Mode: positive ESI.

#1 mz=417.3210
strong (>30%): 247.2424 265.2529 [C18H33O+] 339.2895 [C21H39O3+ (loss of C2H6O3)]
medium (5-30%): 69.0700 [C5H9+] 81.0700 [C6H9+] 95.0858 [C7H11+] 97.1013 [C7H13+] 121.1012 [C9H13+] 135.1171 [C10H15+] 149.1325 [C11H17+]
Assignment: Likely formula C23H44O6 ([M+H]+, ion C23H45O6+). RT 23.7 min.

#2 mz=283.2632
strong (>30%): 57.0702 [C4H9+] 69.0700 [C5H9+] 83.0856 [C6H11+] 97.1013 [C7H13+] 121.1013 [C9H13+] 135.1170 [C10H15+] 149.1327 [C11H17+] 163.1483 247.2425 [C18H31+ (loss of 2 H2O)] 265.2527 [C18H33O+ (loss of H2O)]
Assignment: The ion is C18H35O2+. RT 24.6 min.

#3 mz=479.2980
strong (>30%): 479.2981 [C25H44NaO7+ precursor]
medium (5-30%): 321.2403 [C18H34NaO3+] 419.2776 [C23H40NaO5+ (loss of C2H4O2)]
weak (<5%): 126.0683 155.0135 168.0154 304.1645 [C16H25NaO4+•] 361.7736 397.2964 [C23H41O5+ (loss of C2H3NaO2)] 436.2757
Assignment: Likely formula C25H44O7 ([M+Na]+, ion C25H44NaO7+). RT 24.7 min.

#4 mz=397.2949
strong (>30%): 397.2950 [C23H41O5+ precursor]
medium (5-30%): 81.0700 [C6H9+] 83.0855 [C6H11+] 85.1012 [C6H13+] 95.0855 [C7H11+] 97.1014 [C7H13+] 109.1013 [C8H13+] 113.0962 [C7H13O+] 263.2373 [C18H31O+] 299.2576 [C18H35O3+ (loss of C5H6O2)]
Assignment: The ion is C23H41O5+. RT 24.7 min.

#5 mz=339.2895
strong (>30%): 339.2898 [C21H39O3+ precursor]
medium (5-30%): 55.0546 [C4H7+] 69.0701 [C5H9+] 81.0700 [C6H9+] 83.0856 [C6H11+] 95.0856 [C7H11+] 97.1013 [C7H13+] 109.1014 [C8H13+] 121.1013 [C9H13+] 135.1171 [C10H15+]
Assignment: Likely formula C21H40O4 ([M+H-H2O]+, ion C21H39O3+). RT 24.8 min.

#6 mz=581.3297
strong (>30%): 521.3089 [C27H46NaO8+ (loss of C2H4O2)] 581.3298 [C29H50NaO10+ precursor]
medium (5-30%): 159.0650 [C7H11O4+] 423.2724 [C22H40NaO6+] 461.2875 [C25H42NaO6+]
weak (<5%): 363.2503 [C20H36NaO4+] 379.2846 [C23H39O4+]
Assignment: Likely formula C29H50O10 ([M+Na]+, ion C29H50NaO10+). RT 25.0 min.

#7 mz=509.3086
strong (>30%): 509.3087 [C26H46NaO8+ precursor]
medium (5-30%): 381.3006 [C23H41O4+] 403.2805 449.2874 [C24H42NaO6+ (loss of C2H4O2)] 463.3033 [C25H44NaO6+ (loss of CH2O2)]
weak (<5%): 159.0648 [C7H11O4+] 189.8338 265.2526 [C18H33O+] 365.2659 [C20H38NaO4+] 367.1454
Assignment: Likely formula C26H46O8 ([M+Na]+, ion C26H46NaO8+). RT 25.8 min.

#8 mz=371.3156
strong (>30%): 101.0599 [C5H9O2+] 129.0549 [C6H9O3+] 147.0654 [C6H11O4+]
medium (5-30%): 57.0703 [C4H9+] 71.0857 [C5H11+] 111.0441 [C6H7O2+] 145.0415 147.8518 176.8096 217.8331
Assignment: C22H42O4, [M+H]+: Di(2-ethylhexyl) adipate or an isomer (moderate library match). CCCCC(CC)COC(=O)CCCCC(=O)OCC(CC)CCCC. RT 28.7 min.

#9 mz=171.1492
strong (>30%): 89.0711 [C3H9N2O+ (loss of C6H10)] 171.1492 [C9H19N2O+ precursor]
medium (5-30%): 72.0445 [C3H6NO+ (loss of C6H13N)] 83.0855 [C6H11+ (loss of C3H8N2O)] 97.9642 111.0805 [C7H11O+ (loss of C2H8N2)] 125.0962 [C8H13O+ (loss of CH6N2)] 153.0912 153.1275 154.0863
Assignment: Likely formula C9H18N2O ([M+H]+, ion C9H19N2O+). RT 34.1 min.

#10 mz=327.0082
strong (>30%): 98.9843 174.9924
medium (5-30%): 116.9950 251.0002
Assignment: Best ion formula, uncertain: C9H19Cl3O4P+. RT 36.0 min.
Ranked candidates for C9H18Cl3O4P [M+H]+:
  Tris(2-chloropropyl) phosphate, CC(Cl)COP(=O)(OCC(C)Cl)OCC(C)Cl 0.19
  Tris(1-chloro-2-propyl)phosphate, CC(CCl)OP(=O)(OC(C)CCl)OC(C)CCl 0.17
  bis(1-chloropropan-2-yl) 2-chloropropyl phosphate, CC(Cl)COP(=O)(OC(C)CCl)OC(C)CCl 0.06
  1-chloropropan-2-yl bis(2-chloropropyl) phosphate, CC(Cl)COP(=O)(OCC(C)Cl)OC(C)CCl 0.04
  Tris(3-chloropropyl) phosphate, O=P(OCCCCl)(OCCCCl)OCCCCl 0.04
  something else 0.50

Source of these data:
Mass spectrometer: Q Exactive HF
Run type: blank
Method: positive mode LC-MS/MS, Q Exactive HF
Data set: DOM Interlab-LCMS 2021 - Lab24
Keywords: InterLab Study, DOM
